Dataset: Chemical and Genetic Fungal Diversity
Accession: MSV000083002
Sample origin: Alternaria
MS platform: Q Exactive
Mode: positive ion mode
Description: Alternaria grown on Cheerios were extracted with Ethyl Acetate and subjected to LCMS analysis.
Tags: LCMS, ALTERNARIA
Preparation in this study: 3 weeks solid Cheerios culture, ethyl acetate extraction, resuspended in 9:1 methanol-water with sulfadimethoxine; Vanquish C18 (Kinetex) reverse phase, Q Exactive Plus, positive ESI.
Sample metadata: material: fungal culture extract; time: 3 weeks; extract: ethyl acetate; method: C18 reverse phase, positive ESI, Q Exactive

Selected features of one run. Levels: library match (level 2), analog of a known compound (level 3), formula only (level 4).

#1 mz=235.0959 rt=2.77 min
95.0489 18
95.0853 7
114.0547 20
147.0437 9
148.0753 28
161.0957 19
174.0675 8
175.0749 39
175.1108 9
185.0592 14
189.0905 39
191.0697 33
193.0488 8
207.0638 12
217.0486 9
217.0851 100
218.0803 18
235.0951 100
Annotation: Fragment formulas: 217.0851 C13H13O3+, 189.0905 C12H13O2+, 175.0749 C11H11O2+. Ion C13H15O4+, likely [M+H]+ of C13H14O4; structure open. (p = 0.86)

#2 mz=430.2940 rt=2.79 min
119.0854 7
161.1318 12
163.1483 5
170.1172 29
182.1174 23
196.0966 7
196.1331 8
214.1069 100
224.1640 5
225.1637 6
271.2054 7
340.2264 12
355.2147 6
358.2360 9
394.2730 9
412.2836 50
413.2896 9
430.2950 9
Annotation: Fragments: 412.2836 C26H38NO3+, 214.1069 C10H16NO4+. [M+H]+ of C26H39NO4; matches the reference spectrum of C1=CC2CC(C)CC(C)C2C(C(=O)c2c(O)c(C(C)CC)n(C)c2O)C1C1(C)OC1C.

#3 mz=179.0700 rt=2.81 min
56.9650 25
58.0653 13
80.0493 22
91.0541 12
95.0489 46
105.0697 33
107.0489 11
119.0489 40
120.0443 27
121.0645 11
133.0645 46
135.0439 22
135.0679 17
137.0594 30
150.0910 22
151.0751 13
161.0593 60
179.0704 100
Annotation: Fragment formulas: 161.0593 C10H9O2+, 95.0489 C6H7O+. Composition C10H11O3+; not identified further. (p = 1.00)

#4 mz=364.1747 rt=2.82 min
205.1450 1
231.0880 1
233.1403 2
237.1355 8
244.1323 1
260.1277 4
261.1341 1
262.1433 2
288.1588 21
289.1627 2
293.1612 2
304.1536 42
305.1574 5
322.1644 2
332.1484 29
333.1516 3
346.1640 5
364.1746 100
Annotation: Assigned ions: 346.1640 C19H24NO5+, 332.1484 C18H22NO5+, 304.1536 C17H22NO4+, 288.1588 C17H22NO3+. Composition C19H26NO6+; not identified further. (p = 0.96)

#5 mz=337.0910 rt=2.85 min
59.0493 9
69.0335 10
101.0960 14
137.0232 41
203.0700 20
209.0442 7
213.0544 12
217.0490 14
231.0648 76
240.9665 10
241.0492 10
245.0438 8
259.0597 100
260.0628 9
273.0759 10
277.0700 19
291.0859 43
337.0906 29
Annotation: Peaks explained: 291.0859 C15H15O6+, 277.0700 C14H13O6+, 259.0597 C14H11O5+, 231.0648 C13H11O4+, 203.0700 C12H11O3+, 137.0232 C7H5O3+. Composition C16H17O8+; not identified further. (p = 1.00)

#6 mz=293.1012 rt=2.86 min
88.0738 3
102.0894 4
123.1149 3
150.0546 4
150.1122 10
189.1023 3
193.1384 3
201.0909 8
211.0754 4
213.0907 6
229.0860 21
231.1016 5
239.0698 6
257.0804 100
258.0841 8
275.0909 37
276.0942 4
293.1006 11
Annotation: Main product ions: 275.0909 C15H15O5+, 257.0804 C15H13O4+, 239.0698 C15H11O3+, 229.0860 C14H13O3+, 213.0907 C14H13O2+, 201.0909 C13H13O2+. Level 3: C15H16O6 | [M+H]+ | Altenuene or isomer | O(C)c1cc(O)c2c(c1)C1=CC(O)C(O)CC1(C)OC2=O

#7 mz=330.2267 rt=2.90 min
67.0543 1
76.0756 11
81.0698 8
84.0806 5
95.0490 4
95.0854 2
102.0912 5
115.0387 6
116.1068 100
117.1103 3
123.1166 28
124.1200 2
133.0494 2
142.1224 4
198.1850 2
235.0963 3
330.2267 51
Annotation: Main product ions: 123.1166 C9H15+, 116.1068 C6H14NO+. Ion C17H32NO5+, likely [M+H]+ of C17H31NO5; structure open. Class: Fatty Acyls. (p = 0.96).
Candidates for C17H31NO5 [M+H]+, with the chance of each: COCCN1C(C)(C)CC(OC(=O)CCCC(=O)O)CC1(C)C (in silico) (0.09) | COCCN1C(C)(C)CC(OC(=O)CCC(=O)OC)CC1(C)C (in silico) (0.06) | none of these (0.85)

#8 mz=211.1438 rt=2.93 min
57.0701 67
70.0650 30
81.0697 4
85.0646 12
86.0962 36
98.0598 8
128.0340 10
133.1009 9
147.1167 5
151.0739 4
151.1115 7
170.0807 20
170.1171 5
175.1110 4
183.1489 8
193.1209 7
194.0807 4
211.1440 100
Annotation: Fragment formulas: 86.0962 C5H12N+, 70.0650 C4H8N+, 57.0701 C4H9+. Ion C11H19N2O2+, likely [M+H]+ of C11H18N2O2; structure open. (p = 0.94).
Candidates for C11H18N2O2 [M+H]+, with the chance of each: Cyclo(proline-leucine), CC(C)CC1NC(=O)C2CCCN2C1=O (0.29) | CC(C)CC1C(=O)NC2CCCN2C1=O (0.04) | none of these (0.67)
